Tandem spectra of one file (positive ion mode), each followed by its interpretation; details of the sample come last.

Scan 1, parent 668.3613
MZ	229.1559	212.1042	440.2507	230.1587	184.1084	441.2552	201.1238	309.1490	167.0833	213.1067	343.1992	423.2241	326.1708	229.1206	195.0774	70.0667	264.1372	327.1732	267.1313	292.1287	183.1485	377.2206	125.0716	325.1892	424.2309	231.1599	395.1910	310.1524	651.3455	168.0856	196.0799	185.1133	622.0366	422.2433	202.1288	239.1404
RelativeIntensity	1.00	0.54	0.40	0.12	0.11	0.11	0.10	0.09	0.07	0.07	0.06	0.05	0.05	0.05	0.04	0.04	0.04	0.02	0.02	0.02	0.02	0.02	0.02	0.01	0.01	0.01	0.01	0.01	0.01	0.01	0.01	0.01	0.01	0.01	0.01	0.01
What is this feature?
Ion C30H50N7O10+, likely [M+H]+ of C30H49N7O10; structure open. Class: Peptidomimetics. Observed at 178 s.
Peak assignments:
  m/z 70.0667 C4H8N+
  m/z 167.0833 C8H11N2O2+
  m/z 184.1084 C8H14N3O2+
  m/z 195.0774 C9H11N2O3+
  m/z 201.1238 C9H17N2O3+
  m/z 212.1042 C9H14N3O3+
  m/z 229.1559 C11H21N2O3+

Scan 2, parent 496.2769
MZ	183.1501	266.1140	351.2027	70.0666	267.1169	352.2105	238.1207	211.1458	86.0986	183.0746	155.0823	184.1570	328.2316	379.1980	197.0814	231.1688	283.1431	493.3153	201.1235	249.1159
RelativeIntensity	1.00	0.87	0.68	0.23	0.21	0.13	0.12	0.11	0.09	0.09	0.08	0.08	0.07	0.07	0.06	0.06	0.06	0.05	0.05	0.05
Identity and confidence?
Ion C23H38N5O7+, likely [M+H]+ of C23H37N5O7; structure open. Class: Polypeptides. Observed at 179 s.
Possible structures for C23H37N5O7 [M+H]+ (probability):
  0.15 CCC(C)C(NC(=O)C1CCCN1C(=O)CNC(=O)C1CCC(=O)N1)C(=O)NC(C(=O)O)C(C)C (in silico)
  0.04 CC(C)CC(NC(=O)C1CCCN1C(=O)CNC(=O)C1CCC(=O)N1)C(=O)NC(C(=O)O)C(C)C (in silico)
  0.81 other
Peak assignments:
  m/z 70.0666 C4H8N+
  m/z 86.0986 C5H12N+
  m/z 155.0823 C7H11N2O2+
  m/z 183.1501 C10H19N2O+
  m/z 184.1570 C8H18N5+
  m/z 197.0814 C10H13O4+
  m/z 211.1458 C11H19N2O2+
  m/z 238.1207 C11H16N3O3+
  m/z 283.1431 C12H19N4O4+
  m/z 328.2316 C21H30NO2+
  m/z 352.2105 C14H30N3O7+
  m/z 379.1980 C18H27N4O5+

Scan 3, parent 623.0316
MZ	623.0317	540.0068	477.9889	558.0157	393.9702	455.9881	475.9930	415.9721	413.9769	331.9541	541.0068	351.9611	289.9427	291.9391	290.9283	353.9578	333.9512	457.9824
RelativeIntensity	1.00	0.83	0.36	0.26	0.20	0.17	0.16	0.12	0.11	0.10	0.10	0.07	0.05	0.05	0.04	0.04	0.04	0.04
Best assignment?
No confident match or formula. Observed at 183 s.

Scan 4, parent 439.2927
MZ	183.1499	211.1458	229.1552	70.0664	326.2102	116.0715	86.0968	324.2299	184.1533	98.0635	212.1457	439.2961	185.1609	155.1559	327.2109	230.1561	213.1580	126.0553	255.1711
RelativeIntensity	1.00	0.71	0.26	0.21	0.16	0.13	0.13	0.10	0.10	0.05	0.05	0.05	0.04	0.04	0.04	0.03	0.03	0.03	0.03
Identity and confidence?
Ion C22H39N4O5+, likely [M+H]+ of C22H38N4O5; structure open. Class: Polypeptides. Observed at 184 s.
Possible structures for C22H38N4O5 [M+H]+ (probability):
  0.07 CC(C)CC(N)C(=O)N1CCCC1C(=O)NC(CC(C)C)C(=O)N1CCCC1C(=O)O (in silico)
  0.04 CCC(C)C(N)C(=O)N1CCCC1C(=O)NC(CC(C)C)C(=O)N1CCCC1C(=O)O (in silico)
  0.03 CCC(C)C(NC(=O)C1CCCN1C(=O)C(N)CC(C)C)C(=O)N1CCCC1C(=O)O (in silico)
  0.86 other
Peak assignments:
  m/z 70.0664 C4H8N+
  m/z 86.0968 C5H12N+
  m/z 116.0715 C5H10NO2+
  m/z 183.1499 C10H19N2O+
  m/z 211.1458 C11H19N2O2+
  m/z 212.1457 C15H18N+
  m/z 229.1552 C11H21N2O3+
  m/z 324.2299 C17H30N3O3+
  m/z 326.2102 C16H28N3O4+
  m/z 439.2961 precursor

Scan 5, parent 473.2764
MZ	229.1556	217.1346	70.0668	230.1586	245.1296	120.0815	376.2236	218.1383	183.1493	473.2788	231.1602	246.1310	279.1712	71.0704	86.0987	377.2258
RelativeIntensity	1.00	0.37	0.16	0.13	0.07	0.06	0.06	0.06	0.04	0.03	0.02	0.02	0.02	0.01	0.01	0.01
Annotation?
Ion C25H37N4O5+, likely [M+H]+ of C25H36N4O5; structure open. Class: Polypeptides. Observed at 189 s.
Possible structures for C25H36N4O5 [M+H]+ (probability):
  0.19 CCC(C)C(NC(=O)C1CCCN1C(=O)C(Cc1ccccc1)NC(=O)C1CCCN1)C(=O)O (in silico)
  0.03 CC(C)CC(NC(=O)C1CCCN1C(=O)C(Cc1ccccc1)NC(=O)C1CCCN1)C(=O)O (in silico)
  0.78 other
Peak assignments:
  m/z 70.0668 C4H8N+
  m/z 120.0815 C8H10N+
  m/z 217.1346 C13H17N2O+
  m/z 229.1556 C11H21N2O3+
  m/z 245.1296 C14H17N2O2+
  m/z 376.2236 C20H30N3O4+ loss of C5H7NO
  m/z 473.2788 precursor

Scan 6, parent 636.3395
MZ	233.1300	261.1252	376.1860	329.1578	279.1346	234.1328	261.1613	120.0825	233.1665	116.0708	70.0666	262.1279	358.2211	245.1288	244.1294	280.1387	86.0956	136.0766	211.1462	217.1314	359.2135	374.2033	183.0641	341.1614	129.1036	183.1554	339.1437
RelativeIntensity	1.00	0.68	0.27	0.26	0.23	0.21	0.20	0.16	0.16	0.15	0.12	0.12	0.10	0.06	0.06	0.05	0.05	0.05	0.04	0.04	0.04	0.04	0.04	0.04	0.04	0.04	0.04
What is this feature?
Ion C34H46N5O7+, likely [M+H]+ of C34H45N5O7; structure open. Observed at 191 s.
Possible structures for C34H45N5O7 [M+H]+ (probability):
  0.07 CCC(C)C(NC(=O)C(N)Cc1ccccc1)C(=O)N1CCCC1C(=O)NC(Cc1ccc(O)cc1)C(=O)N1CCCC1C(=O)O (in silico)
  0.05 CC(C)CC(NC(=O)C(N)Cc1ccccc1)C(=O)N1CCCC1C(=O)NC(Cc1ccc(O)cc1)C(=O)N1CCCC1C(=O)O (in silico)
  0.88 other
Peak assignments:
  m/z 70.0666 C4H8N+
  m/z 86.0956 C5H12N+
  m/z 116.0708 C5H10NO2+
  m/z 120.0825 C8H10N+
  m/z 129.1036 C6H13N2O+
  m/z 136.0766 C8H10NO+
  m/z 183.0641 C4H11N2O6+
  m/z 211.1462 C11H19N2O2+
  m/z 217.1314 C8H17N4O3+
  m/z 233.1300 C13H17N2O2+
  m/z 233.1665 C14H21N2O+
  m/z 261.1252 C14H17N2O3+
  m/z 261.1613 C15H21N2O2+
  m/z 329.1578 C23H21O2+
  m/z 358.2211 C25H28NO+

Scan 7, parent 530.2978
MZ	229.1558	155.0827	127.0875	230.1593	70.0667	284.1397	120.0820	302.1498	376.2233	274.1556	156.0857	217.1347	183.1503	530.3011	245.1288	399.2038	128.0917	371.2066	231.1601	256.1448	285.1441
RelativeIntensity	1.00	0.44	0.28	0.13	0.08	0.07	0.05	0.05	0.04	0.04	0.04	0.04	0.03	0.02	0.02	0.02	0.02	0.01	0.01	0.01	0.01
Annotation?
Ion C27H40N5O6+, likely [M+H]+ of C27H39N5O6; structure open. Class: Polypeptides. Observed at 192 s.
Possible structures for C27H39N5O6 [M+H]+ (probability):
  0.49 CCC(C)C(NC(=O)C1CCCN1C(=O)C(Cc1ccccc1)NC(=O)C1CCCN1C(=O)CN)C(=O)O
  0.21 CC(C)CC(NC(=O)C1CCCN1C(=O)C(Cc1ccccc1)NC(=O)C1CCCN1C(=O)CN)C(=O)O
  0.30 other
Peak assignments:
  m/z 70.0667 C4H8N+
  m/z 120.0820 C8H10N+
  m/z 127.0875 C6H11N2O+
  m/z 155.0827 C7H11N2O2+
  m/z 229.1558 C11H21N2O3+
  m/z 530.3011 precursor

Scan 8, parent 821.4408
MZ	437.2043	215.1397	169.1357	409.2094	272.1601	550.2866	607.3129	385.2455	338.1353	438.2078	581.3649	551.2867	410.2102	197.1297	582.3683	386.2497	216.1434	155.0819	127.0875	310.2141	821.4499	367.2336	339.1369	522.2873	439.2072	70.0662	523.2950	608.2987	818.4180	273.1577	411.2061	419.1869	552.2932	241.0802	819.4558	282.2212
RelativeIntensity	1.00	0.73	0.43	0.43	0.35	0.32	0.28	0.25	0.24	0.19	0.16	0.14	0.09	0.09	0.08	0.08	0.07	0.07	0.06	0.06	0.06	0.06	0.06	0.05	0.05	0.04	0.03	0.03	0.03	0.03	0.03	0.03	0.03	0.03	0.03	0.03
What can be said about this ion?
Ion C38H61N8O12+, likely [M+H]+ of C38H60N8O12; structure open. Observed at 193 s.
Possible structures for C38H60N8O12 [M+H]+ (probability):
  0.20 CC(C)CC(NC(=O)C(NC(=O)C1CCCN1C(=O)C(CCC(=O)O)NC(=O)C1CCC(=O)N1)C(C)C)C(=O)NCC(=O)N1CCCC1C(=O)NC(C(=O)O)C(C)C (in silico)
  0.80 other
Peak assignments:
  m/z 127.0875 C6H11N2O+
  m/z 169.1357 C9H17N2O+
  m/z 821.4499 precursor

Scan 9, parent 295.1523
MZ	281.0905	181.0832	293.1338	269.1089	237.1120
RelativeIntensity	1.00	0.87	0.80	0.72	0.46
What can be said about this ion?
Unknown. Observed at 204 s.

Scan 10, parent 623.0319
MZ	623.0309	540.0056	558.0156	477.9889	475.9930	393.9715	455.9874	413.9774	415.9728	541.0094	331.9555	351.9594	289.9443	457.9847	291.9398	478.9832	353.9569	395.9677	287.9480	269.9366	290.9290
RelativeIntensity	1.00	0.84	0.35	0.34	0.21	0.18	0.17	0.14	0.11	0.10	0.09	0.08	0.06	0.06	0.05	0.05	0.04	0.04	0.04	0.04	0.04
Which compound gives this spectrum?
No annotation. Observed at 221 s.

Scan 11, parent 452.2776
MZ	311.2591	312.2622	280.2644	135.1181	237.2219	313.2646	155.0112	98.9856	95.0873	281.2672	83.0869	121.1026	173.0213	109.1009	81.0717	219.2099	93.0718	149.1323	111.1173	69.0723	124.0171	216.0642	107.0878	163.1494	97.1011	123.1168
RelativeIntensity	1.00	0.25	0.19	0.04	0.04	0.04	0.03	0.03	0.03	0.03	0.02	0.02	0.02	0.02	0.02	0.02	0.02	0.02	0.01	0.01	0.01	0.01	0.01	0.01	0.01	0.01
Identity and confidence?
lysophosphatidylethanolamine; LPE 16:1; C21H42NO7P; [M+H]+. Observed at 286 s.
Peak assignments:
  m/z 135.1181 C10H15+
  m/z 280.2644 C18H34NO+
  m/z 311.2591 C19H35O3+

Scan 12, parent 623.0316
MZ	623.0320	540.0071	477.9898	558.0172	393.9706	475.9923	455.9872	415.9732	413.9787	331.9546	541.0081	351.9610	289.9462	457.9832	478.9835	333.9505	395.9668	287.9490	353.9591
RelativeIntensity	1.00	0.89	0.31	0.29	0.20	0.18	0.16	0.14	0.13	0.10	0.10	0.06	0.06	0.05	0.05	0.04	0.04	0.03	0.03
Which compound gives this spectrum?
Unassigned. Observed at 296 s.

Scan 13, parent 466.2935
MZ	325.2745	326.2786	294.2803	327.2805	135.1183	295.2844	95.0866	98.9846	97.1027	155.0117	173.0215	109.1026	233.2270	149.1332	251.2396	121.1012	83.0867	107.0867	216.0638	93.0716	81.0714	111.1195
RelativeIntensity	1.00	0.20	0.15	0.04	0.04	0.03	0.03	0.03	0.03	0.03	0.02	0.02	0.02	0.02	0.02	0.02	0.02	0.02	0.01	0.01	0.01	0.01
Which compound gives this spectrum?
LPE 17:1, C22H44NO7P, [M+H]+; lysophosphatidylethanolamine by its class-specific fragments. Observed at 299 s.
Peak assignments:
  m/z 294.2803 C19H36NO+
  m/z 325.2745 C20H37O3+

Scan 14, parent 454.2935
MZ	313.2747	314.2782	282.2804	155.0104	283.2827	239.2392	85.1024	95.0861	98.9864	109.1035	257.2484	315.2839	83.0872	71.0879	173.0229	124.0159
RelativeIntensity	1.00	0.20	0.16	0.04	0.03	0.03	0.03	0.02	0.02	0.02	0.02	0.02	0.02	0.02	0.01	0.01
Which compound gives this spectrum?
Lipid: LPE 16:0 (C21H44NO7P, [M+H]+). Branching and the place of the chain on the backbone are not determined. Observed at 302 s.
Peak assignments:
  m/z 155.0104 C3H8O5P+
  m/z 282.2804 C18H36NO+
  m/z 313.2747 C19H37O3+

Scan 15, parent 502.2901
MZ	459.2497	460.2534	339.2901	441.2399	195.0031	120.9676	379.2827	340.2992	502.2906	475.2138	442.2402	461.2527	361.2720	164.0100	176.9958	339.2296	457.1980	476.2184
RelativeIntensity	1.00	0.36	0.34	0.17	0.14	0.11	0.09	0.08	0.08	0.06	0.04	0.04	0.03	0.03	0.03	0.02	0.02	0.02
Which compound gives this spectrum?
Lipid LPE 18:1 (C23H46NO7P, [M+Na]+), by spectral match. Compound class: lysophosphatidylethanolamine. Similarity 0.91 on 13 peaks. Observed at 308 s.
Peak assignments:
  m/z 164.0100 C2H8NNaO4P+
  m/z 361.2720 C21H38NaO3+
  m/z 379.2827 C21H40NaO4+
  m/z 441.2399 C21H39NaO6P+ loss of C2H7NO
  m/z 442.2402 C20H38NNaO6P+ loss of C3H8O
  m/z 459.2497 C21H41NaO7P+ loss of C2H5N
  m/z 502.2906 precursor

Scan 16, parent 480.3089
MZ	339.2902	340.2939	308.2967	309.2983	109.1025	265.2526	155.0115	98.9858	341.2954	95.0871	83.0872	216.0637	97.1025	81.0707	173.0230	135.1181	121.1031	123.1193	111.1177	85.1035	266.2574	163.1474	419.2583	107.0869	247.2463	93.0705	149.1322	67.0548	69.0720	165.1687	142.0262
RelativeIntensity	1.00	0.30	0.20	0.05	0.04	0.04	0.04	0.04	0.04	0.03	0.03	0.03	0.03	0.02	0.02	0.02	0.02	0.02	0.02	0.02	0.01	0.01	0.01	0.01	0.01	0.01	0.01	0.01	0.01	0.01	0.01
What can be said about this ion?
lysophosphatidylethanolamine; LPE 18:1; C23H46NO7P; [M+H]+. The chain is known only by its carbons and double bonds. Observed at 309 s.
Peak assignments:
  m/z 109.1025 C8H13+
  m/z 308.2967 C20H38NO+
  m/z 339.2902 C21H39O3+

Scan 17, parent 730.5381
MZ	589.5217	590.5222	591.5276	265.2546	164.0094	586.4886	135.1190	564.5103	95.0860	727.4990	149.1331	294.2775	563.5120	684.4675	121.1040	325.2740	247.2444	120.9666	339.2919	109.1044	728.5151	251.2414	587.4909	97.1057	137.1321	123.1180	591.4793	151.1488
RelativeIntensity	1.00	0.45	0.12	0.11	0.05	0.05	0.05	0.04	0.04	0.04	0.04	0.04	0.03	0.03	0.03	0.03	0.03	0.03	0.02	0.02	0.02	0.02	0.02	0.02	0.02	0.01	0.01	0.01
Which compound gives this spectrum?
Fragments are those of a phosphatidylethanolamine. Mass fits PE 35:2, C40H76NO8P, as [M+H]+. Observed at 368 s.
Peak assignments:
  m/z 95.0860 C7H11+
  m/z 135.1190 C10H15+
  m/z 149.1331 C11H17+
  m/z 265.2546 C18H33O+
  m/z 586.4886 C37H64NO4+
  m/z 589.5217 C38H69O4+

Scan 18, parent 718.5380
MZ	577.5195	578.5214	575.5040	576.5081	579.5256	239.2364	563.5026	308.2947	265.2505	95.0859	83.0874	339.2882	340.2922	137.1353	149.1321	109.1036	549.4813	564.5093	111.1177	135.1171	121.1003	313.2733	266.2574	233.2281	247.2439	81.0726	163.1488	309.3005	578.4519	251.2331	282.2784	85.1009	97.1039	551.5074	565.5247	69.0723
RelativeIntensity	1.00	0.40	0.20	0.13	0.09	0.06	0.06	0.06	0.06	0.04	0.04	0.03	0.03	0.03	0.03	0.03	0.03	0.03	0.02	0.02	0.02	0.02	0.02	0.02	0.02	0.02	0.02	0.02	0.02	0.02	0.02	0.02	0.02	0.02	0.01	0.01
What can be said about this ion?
Level 3: PE 34:1 | C39H76NO8P | [M+H]+. Only the total of carbons and double bonds is known. Observed at 387 s.
Peak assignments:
  m/z 239.2364 C16H31O+
  m/z 308.2947 C20H38NO+

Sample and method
Species: Escherichia coli
MS platform: impact HD
Study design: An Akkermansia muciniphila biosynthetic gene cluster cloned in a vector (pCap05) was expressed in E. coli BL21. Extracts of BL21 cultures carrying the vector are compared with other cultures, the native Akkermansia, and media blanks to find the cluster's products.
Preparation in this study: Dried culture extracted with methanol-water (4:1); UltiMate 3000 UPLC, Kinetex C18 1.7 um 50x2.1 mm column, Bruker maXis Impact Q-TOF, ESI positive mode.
Strain: BL21
Genotype: carries pCap05 vector with Akkermansia BGC
Extract: methanol-water (4:1)
Data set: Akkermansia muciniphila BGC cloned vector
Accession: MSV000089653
